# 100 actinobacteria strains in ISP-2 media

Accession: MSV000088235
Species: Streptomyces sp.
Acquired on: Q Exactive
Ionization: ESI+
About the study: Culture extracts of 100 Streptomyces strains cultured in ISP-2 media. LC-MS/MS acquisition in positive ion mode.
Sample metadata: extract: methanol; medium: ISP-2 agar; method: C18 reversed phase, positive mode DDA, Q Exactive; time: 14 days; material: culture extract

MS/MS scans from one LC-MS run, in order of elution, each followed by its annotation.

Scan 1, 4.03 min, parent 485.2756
s (over 20%):
329.1861 [C19H25N2O3+]; 485.2757 [C26H37N4O5+ (precursor)]; 198.0914 [C13H12NO+]; 120.0809; 468.2109; 213.1238 [C10H17N2O3+]; 129.1022 [C6H13N2O+]
m (5 to 20%):
273.1959 [C17H25N2O+]; 457.2815 [C25H37N4O4+ (CO lost)]; 311.1761 [C19H23N2O2+]; 273.1233 [C15H17N2O3+]; 357.1820 [C20H25N2O4+]; 112.0758 [C6H10NO+]; 245.1284 [C14H17N2O2+]; 423.2366; 441.2477 [C24H33N4O4+ (C2H4O lost)]; 245.0774; 215.1178 [C13H15N2O+]
-> The ion is C26H37N4O5+.

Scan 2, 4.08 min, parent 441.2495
s (over 20%):
314.1864 [C18H24N3O2+]; 328.2021 [C19H26N3O2+]; 356.1971 [C20H26N3O3+ (C4H7NO lost)]; 413.2549 [C23H33N4O3+ (CO lost)]; 342.1814 [C19H24N3O3+ (C5H9NO lost)]
m (5 to 20%):
286.1915 [C17H24N3O+]; 297.1599 [C18H21N2O2+]; 215.1180 [C13H15N2O+]; 315.1899; 243.1130 [C14H15N2O2+]; 198.0914 [C13H12NO+]; 385.2600 [C22H33N4O2+ (C2O2 lost)]; 329.2055; 441.2496 [C24H33N4O4+ (precursor)]; 357.2004
w (up to 5%):
414.2580; 200.1070 [C13H14NO+]; 269.1649 [C17H21N2O+]
-> C24H33N4O4+; most likely C24H32N4O4 as [M+H]+. No structure assigned. Likely class: Carboxylic acids and derivatives.

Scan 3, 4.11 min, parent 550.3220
s (over 20%):
233.1650 [C14H21N2O+]; 261.1599 [C15H21N2O2+]; 273.1234 [C15H17N2O3+]; 515.2864 [C27H39N4O6+ (H2O + NH3 lost)]; 273.1446 [C12H21N2O5+]; 291.1340 [C15H19N2O4+]; 398.2075 [C24H30O5+•]; 263.1392 [C14H19N2O3+]; 271.1441 [C16H19N2O2+]; 245.1286 [C14H17N2O2+]; 243.1704 [C12H23N2O3+]; 120.0808; 533.2973 [C27H41N4O7+ (NH3 lost)]; 358.2130 [C20H28N3O3+]; 299.1393 [C17H19N2O3+]; 497.2764 [C27H37N4O5+ (2 H2O + NH3 lost)]; 227.1178 [C14H15N2O+]; 226.0863 [C14H12NO2+]
-> C27H44N5O7+; most likely C27H40N4O7 as [M+NH4]+. No structure assigned.

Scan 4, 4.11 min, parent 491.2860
s (over 20%):
233.1650 [C14H21N2O+]; 120.0808; 231.1340 [C10H19N2O4+]; 261.1599 [C15H21N2O2+]
m (5 to 20%):
378.2026 [C19H28N3O5+]; 213.1235 [C10H17N2O3+]; 215.1388 [C10H19N2O3+]; 234.1681; 491.2859 [C25H39N4O6+ (precursor)]; 473.2751 [C25H37N4O5+ (H2O lost)]; 326.2070 [C16H28N3O4+]
w (up to 5%):
277.1547 [C15H21N2O3+]; 219.1493 [C13H19N2O+]; 342.1812 [C19H24N3O3+]; 187.1444 [C9H19N2O2+]; 121.0841; 116.0705; 314.1863
-> C25H39N4O6+; most likely C25H38N4O6 as [M+H]+. No structure assigned.

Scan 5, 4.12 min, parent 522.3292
s (over 20%):
233.1651 [C14H21N2O+]; 263.1393 [C14H19N2O3+]; 261.1600 [C15H21N2O2+]; 120.0809; 235.1443 [C13H19N2O2+]; 243.1706 [C12H23N2O3+]; 245.1288 [C14H17N2O2+]; 217.1338 [C13H17N2O+]
m (5 to 20%):
390.2394 [C21H32N3O4+]; 487.2919 [C26H39N4O5+ (H2O + NH3 lost)]; 505.3025 [C26H41N4O6+ (NH3 lost)]; 481.2429; 146.0602 [C9H8NO+]; 277.1550 [C15H21N2O3+]; 245.1492 [C11H21N2O4+]; 219.1494 [C13H19N2O+]; 157.0974 [C7H13N2O2+]; 247.1443 [C14H19N2O2+]
-> C26H44N5O6+; most likely C26H40N4O6 as [M+NH4]+. No structure assigned. Likely class: Carboxylic acids and derivatives.

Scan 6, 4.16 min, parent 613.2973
s (over 20%):
233.1650 [C14H21N2O+]; 120.0808; 366.1088 [C19H16N3O5+]; 261.1599 [C15H21N2O2+]; 219.1494 [C13H19N2O+]; 185.1650 [C10H21N2O+]; 247.1443 [C14H19N2O2+]; 338.1136 [C18H16N3O4+]; 353.1457 [C15H21N4O6+]; 213.1598 [C11H21N2O2+]
m (5 to 20%):
401.1457 [C19H21N4O6+]; 355.1403; 367.1611 [C16H23N4O6+]; 373.1508 [C18H21N4O5+]; 383.1353 [C19H19N4O5+]; 485.2762 [C26H37N4O5+]; 454.2080 [C23H28N5O5+]; 500.2140 [C24H30N5O7+]
-> C30H41N6O8+; most likely C30H40N6O8 as [M+H]+. No structure assigned. Likely class: Carboxylic acids and derivatives.

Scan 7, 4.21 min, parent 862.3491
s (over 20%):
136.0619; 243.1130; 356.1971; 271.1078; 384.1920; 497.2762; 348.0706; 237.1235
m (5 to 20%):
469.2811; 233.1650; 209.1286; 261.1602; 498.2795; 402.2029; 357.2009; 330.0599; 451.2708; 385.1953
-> Unassigned.

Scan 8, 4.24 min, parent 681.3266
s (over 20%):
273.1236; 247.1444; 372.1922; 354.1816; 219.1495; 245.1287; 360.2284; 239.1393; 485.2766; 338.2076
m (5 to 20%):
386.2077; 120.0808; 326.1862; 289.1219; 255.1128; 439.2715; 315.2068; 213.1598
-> Not annotated.

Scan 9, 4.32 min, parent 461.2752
s (over 20%):
219.1494 [C13H19N2O+]; 247.1443 [C14H19N2O2+]; 120.0808; 215.1392 [C10H19N2O3+]; 263.1391 [C14H19N2O3+]; 362.2078 [C19H28N3O4+ (C5H9NO lost)]
m (5 to 20%):
199.1442 [C10H19N2O2+]; 344.1972 [C19H26N3O3+]; 461.2763 [C24H37N4O5+ (precursor)]; 171.1494 [C9H19N2O+]; 235.1442 [C13H19N2O2+]; 316.2022 [C18H26N3O2+]; 220.1529; 314.2072 [C15H28N3O4+]; 248.1480
-> C24H37N4O5+; most likely C24H36N4O5 as [M+H]+. No structure assigned.

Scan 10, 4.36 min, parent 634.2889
s (over 20%):
247.1443 [C14H19N2O2+]; 219.1494 [C13H19N2O+]; 373.1219 [C19H21N2O4S+]; 401.1169 [C20H21N2O5S+]; 537.2684 [C29H37N4O6+ (CH7NO2S lost)]; 519.2581; 197.1285 [C10H17N2O2+]; 555.2797 [C29H39N4O7+ (CH5NOS lost)]; 120.0808; 388.1539 [C16H26N3O6S+]
m (5 to 20%):
453.2477; 302.1501; 472.1907 [C24H30N3O5S+]; 408.1592; 436.1539 [C20H26N3O6S+]; 346.2127 [C19H28N3O3+]; 535.2222 [C25H35N4O7S+ (C5H9NO lost)]; 225.1235 [C11H17N2O3+]
-> C30H44N5O8S+; most likely C30H43N5O8S as [M+H]+. No structure assigned. Likely class: Carboxylic acids and derivatives.

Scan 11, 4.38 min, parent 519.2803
s (over 20%):
219.1494 [C13H19N2O+]; 120.0809; 247.1443 [C14H19N2O2+]; 233.1650 [C14H21N2O+]; 185.1650 [C10H21N2O+]; 289.1184 [C15H17N2O4+]; 243.1130 [C14H15N2O2+]; 344.1973 [C19H26N3O3+]
m (5 to 20%):
307.1290 [C15H19N2O5+]; 341.1499 [C19H21N2O4+]; 261.1599 [C15H21N2O2+]; 213.1599 [C11H21N2O2+]; 388.1870 [C20H26N3O5+]; 402.2026 [C21H28N3O5+]; 273.1446 [C12H21N2O5+]; 279.1341 [C14H19N2O4+]; 259.1653 [C12H23N2O4+]; 360.1920 [C19H26N3O4+]
-> C26H39N4O7+; most likely C26H38N4O7 as [M+H]+. No structure assigned.

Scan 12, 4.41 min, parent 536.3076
s (over 20%):
219.1493 [C13H19N2O+]; 247.1443 [C14H19N2O2+]; 289.1184 [C15H17N2O4+]; 120.0808; 185.1649 [C10H21N2O+]; 388.1869 [C20H26N3O5+]; 341.1499; 233.1650 [C14H21N2O+]; 243.1130 [C14H15N2O2+]; 273.1446 [C12H21N2O5+]; 402.2026 [C21H28N3O5+]; 344.1970 [C19H26N3O3+]
m (5 to 20%):
307.1289 [C15H19N2O5+]; 213.1598 [C11H21N2O2+]; 501.2717 [C26H37N4O6+ (H2O + NH3 lost)]; 261.1599 [C15H21N2O2+]; 372.1924 [C20H26N3O4+]; 302.1500 [C16H20N3O3+]
-> C26H42N5O7+; most likely C26H38N4O7 as [M+NH4]+. No structure assigned.

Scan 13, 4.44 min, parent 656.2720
s (over 20%):
656.2733 [C30H43N5NaO8S+ (precursor)]
m (5 to 20%):
527.2302 [C25H36N4NaO5S+]; 493.2426; 500.2950
w (up to 5%):
628.2784 [C29H43N5NaO7S+ (CO lost)]; 528.2334; 568.2568; 638.2629 [C30H41N5NaO7S+ (H2O lost)]; 612.2843 [C29H43N5NaO6S+ (CO2 lost)]; 614.2623 [C28H41N5NaO7S+ (C2H2O lost)]; 239.1392 [C12H19N2O3+]; 240.1427; 465.2476; 495.2573; 501.2985; 387.2109; 499.2922; 494.2459
-> C30H43N5NaO8S+; most likely C30H43N5O8S as [M+Na]+. No structure assigned.

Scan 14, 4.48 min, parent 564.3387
s (over 20%):
398.2078 [C24H30O5+•]; 233.1651 [C14H21N2O+]; 261.1600 [C15H21N2O2+]; 299.1393 [C17H19N2O3+]
m (5 to 20%):
511.2921 [C28H39N4O5+ (2 H2O + NH3 lost)]; 289.1185 [C15H17N2O4+]; 120.0808; 271.1442 [C16H19N2O2+]; 388.1872 [C20H26N3O5+]; 185.1650 [C10H21N2O+]; 213.1599 [C11H21N2O2+]; 399.2116; 370.2128 [C21H28N3O3+]; 247.1443 [C14H19N2O2+]; 277.1549 [C15H21N2O3+]; 317.1498 [C17H21N2O4+]; 219.1494 [C13H19N2O+]; 302.1501 [C16H20N3O3+]
-> The ion is C28H46N5O7+.

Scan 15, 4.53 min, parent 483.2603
s (over 20%):
339.1707 [C20H23N2O3+]; 226.0864 [C14H12NO2+]
m (5 to 20%):
271.1079 [C15H15N2O3+]; 340.1740; 254.0813 [C15H12NO3+]; 243.1130 [C14H15N2O2+]
w (up to 5%):
325.1549 [C19H21N2O3+]; 356.1972 [C20H26N3O3+]; 328.2021
-> C26H35N4O5+; most likely C26H34N4O5 as [M+H]+. No structure assigned. Likely class: Carboxylic acids and derivatives.

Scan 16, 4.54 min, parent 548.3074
s (over 20%):
328.2022 [C19H26N3O2+]; 372.1921 [C20H26N3O4+]; 356.1978 [C20H26N3O3+]; 384.2107
m (5 to 20%):
199.1806 [C11H23N2O+]; 227.1756 [C12H23N2O2+]; 120.0808; 418.1975 [C21H28N3O6+]; 329.2056; 233.1650 [C14H21N2O+]; 215.1181 [C13H15N2O+]; 400.1870 [C21H26N3O5+]; 261.1600 [C15H21N2O2+]; 441.2863; 356.2349; 271.1292 [C12H19N2O5+]; 311.1756 [C19H23N2O2+]; 305.1134 [C15H17N2O5+]
-> C27H42N5O7+; most likely C27H38N4O7 as [M+NH4]+. No structure assigned.

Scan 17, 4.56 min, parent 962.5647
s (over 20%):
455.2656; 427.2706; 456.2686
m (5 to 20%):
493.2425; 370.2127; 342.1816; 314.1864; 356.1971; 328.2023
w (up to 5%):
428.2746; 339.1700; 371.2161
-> No confident match or formula.

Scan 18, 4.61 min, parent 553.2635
s (over 20%):
553.2635 [C27H38N4NaO7+ (precursor)]; 491.2632 [C26H36N4NaO4+ (CH2O3 lost)]; 535.2531 [C27H36N4NaO6+ (H2O lost)]
m (5 to 20%):
463.2682; 507.2582 [C26H36N4NaO5+ (CH2O2 lost)]; 233.1650 [C14H21N2O+]; 261.1599; 509.2736 [C26H38N4NaO5+ (CO2 lost)]; 492.2664
w (up to 5%):
376.2140; 536.2556; 368.2313; 120.0809; 227.1178 [C14H15N2O+]; 464.2707; 447.2744 [C25H36N4NaO2+]; 199.1805 [C11H23N2O+]; 404.2082
-> C27H38N4NaO7+; most likely C27H38N4O7 as [M+Na]+. No structure assigned.

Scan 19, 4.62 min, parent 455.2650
s (over 20%):
314.1865 [C18H24N3O2+]; 342.2178 [C20H28N3O2+]; 328.2021 [C19H26N3O2+]; 370.2128 [C21H28N3O3+ (C4H7NO lost)]; 427.2707 [C24H35N4O3+ (CO lost)]; 311.1756 [C19H23N2O2+]; 215.1181 [C13H15N2O+]; 342.1834; 198.0914 [C13H12NO+]; 300.2072 [C18H26N3O+]
m (5 to 20%):
243.1130 [C14H15N2O2+]; 200.1071 [C13H14NO+]; 315.1899; 343.2212; 297.1600 [C18H21N2O2+]; 356.1972 [C20H26N3O3+ (C5H9NO lost)]; 371.2160; 455.2658 [C25H35N4O4+ (precursor)]
-> C25H35N4O4+; most likely C25H34N4O4 as [M+H]+. No structure assigned.

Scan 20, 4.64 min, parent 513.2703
s (over 20%):
372.1922 [C20H26N3O4+]; 259.1079 [C14H15N2O3+]; 243.1494 [C15H19N2O+]
m (5 to 20%):
373.1955; 287.1028 [C15H15N2O4+]; 130.0652 [C9H8N+]; 199.1806 [C11H23N2O+]
w (up to 5%):
355.1654 [C20H23N2O4+]
-> C27H37N4O6+; most likely C27H36N4O6 as [M+H]+. No structure assigned.

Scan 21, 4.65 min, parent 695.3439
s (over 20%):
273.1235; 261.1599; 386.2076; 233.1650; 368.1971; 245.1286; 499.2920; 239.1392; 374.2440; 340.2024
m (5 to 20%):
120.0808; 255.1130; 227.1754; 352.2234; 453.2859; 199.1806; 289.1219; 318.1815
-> No confident match or formula.

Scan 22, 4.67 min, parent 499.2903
s (over 20%):
273.1234 [C15H17N2O3+]; 245.1287 [C14H17N2O2+]; 233.1650 [C14H21N2O+]; 239.1392 [C12H19N2O3+]; 261.1599 [C15H21N2O2+]; 120.0808; 255.1130 [C15H15N2O2+]; 340.2028 [C20H26N3O2+]; 386.2074 [C21H28N3O4+]
m (5 to 20%):
499.2910 [C27H39N4O5+ (precursor)]; 229.1332 [C14H17N2O+]; 227.1759 [C12H23N2O2+]; 212.1068 [C14H14NO+]; 211.1442 [C11H19N2O2+]; 358.2127 [C20H28N3O3+]; 227.1180 [C14H15N2O+]; 199.1806 [C11H23N2O+]; 222.1126 [C12H16NO3+]
-> C27H39N4O5+; most likely C27H38N4O5 as [M+H]+. No structure assigned.

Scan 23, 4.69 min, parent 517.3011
s (over 20%):
271.1078 [C15H15N2O3+]; 233.1650 [C14H21N2O+]; 212.1070 [C14H14NO+]; 120.0808; 275.1392 [C15H19N2O3+]; 229.1337 [C14H17N2O+]; 273.1235 [C15H17N2O3+]; 247.1443 [C14H19N2O2+]; 245.1286 [C14H17N2O2+]; 240.1021 [C15H14NO2+]; 386.2076 [C21H28N3O4+]; 261.1599 [C15H21N2O2+]; 358.2129 [C20H28N3O3+]; 243.1705 [C12H23N2O3+]; 257.1285 [C15H17N2O2+]; 370.1765 [C20H24N3O4+]; 455.2656 [C25H35N4O4+ (C2H6O2 lost)]; 339.1705 [C20H23N2O3+]
-> C27H41N4O6+; most likely C27H40N4O6 as [M+H]+. No structure assigned. Likely class: Carboxylic acids and derivatives.

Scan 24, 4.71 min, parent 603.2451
s (over 20%):
521.2734 [C27H38N4NaO5+ (H2O3S lost)]; 493.2790 [C26H38N4NaO4+]; 413.2525; 423.2368; 368.2313; 396.2259 [C21H31N3NaO3+]; 451.2682; 539.2839 [C27H40N4NaO6+ (O2S lost)]
m (5 to 20%):
522.2770; 451.2317; 494.2816; 475.2676; 342.0411 [C15H13NNaO5S+]; 424.2392; 120.0808; 456.1773; 603.2456 [C27H40N4NaO8S+ (precursor)]; 509.1843
-> C27H40N4NaO8S+; most likely C27H40N4O8S as [M+Na]+. No structure assigned.
Candidates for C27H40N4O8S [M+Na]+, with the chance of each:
- CCC(C)C1N=C(O)C(Cc2ccccc2)N=C(O)C(C(CS(=O)(=O)O)C(C)=O)N=C(O)C(C(C)CC)N=C1O 0.11
- other 0.89

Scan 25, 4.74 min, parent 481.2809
s (over 20%):
340.2023 [C20H26N3O2+]; 312.2072 [C19H26N3O+]; 453.2863 [C26H37N4O3+ (CO lost)]; 425.2912 [C25H37N4O2+ (C2O2 lost)]
m (5 to 20%):
227.1180 [C14H15N2O+]; 323.1757 [C20H23N2O2+]; 341.2053; 255.1128 [C15H15N2O2+]; 454.2892; 210.0914 [C14H12NO+]; 295.1802 [C19H23N2O+]; 313.2105; 368.1971 [C21H26N3O3+]
w (up to 5%):
199.1232 [C13H15N2+]; 101.0598 [C5H9O2+]; 138.1279 [C9H16N+]; 113.0598; 123.0805
-> The ion is C27H37N4O4+. This ion alone may not settle the call.

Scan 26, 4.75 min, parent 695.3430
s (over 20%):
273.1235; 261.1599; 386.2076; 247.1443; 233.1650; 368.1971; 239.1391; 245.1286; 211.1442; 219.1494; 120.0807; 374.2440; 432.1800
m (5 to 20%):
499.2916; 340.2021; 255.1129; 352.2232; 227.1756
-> Not annotated.

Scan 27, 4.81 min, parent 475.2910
s (over 20%):
219.1494 [C13H19N2O+]; 120.0809; 247.1443 [C14H19N2O2+]; 185.1649 [C10H21N2O+]; 229.1550 [C11H21N2O3+]; 233.1651 [C14H21N2O+]; 213.1599 [C11H21N2O2+]; 287.2118 [C18H27N2O+]; 263.1392 [C14H19N2O3+]; 261.1599 [C15H21N2O2+]
m (5 to 20%):
227.1180 [C14H15N2O+]; 245.1288 [C14H17N2O2+]; 376.2236 [C20H30N3O4+ (C5H9NO lost)]; 314.1868 [C18H24N3O2+]; 344.1976 [C19H26N3O3+]; 475.2911 [C25H39N4O5+ (precursor)]; 362.2082 [C19H28N3O4+]; 358.2133 [C20H28N3O3+]
-> C25H39N4O5+; most likely C25H38N4O5 as [M+H]+. No structure assigned.

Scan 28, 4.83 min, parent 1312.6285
s (over 20%):
402.1695; 360.2283; 247.1442; 648.3065; 401.1168; 261.1599; 388.1538; 535.2222; 500.1854; 501.2380; 549.2377; 436.1540; 219.1493 [C13H19N2O+]; 514.2006; 472.1902; 485.2758
m (5 to 20%):
373.1219; 486.2058
-> C62H94N11O16S2+; most likely C31H45N5O8S as [2M+NH4]+. No structure assigned. Likely class: Carboxylic acids and derivatives. This ion alone may not settle the call.

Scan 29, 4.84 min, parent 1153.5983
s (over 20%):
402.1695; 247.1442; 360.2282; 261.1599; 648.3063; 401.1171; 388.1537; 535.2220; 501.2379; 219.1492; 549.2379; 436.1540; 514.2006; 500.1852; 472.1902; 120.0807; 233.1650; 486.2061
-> No annotation.
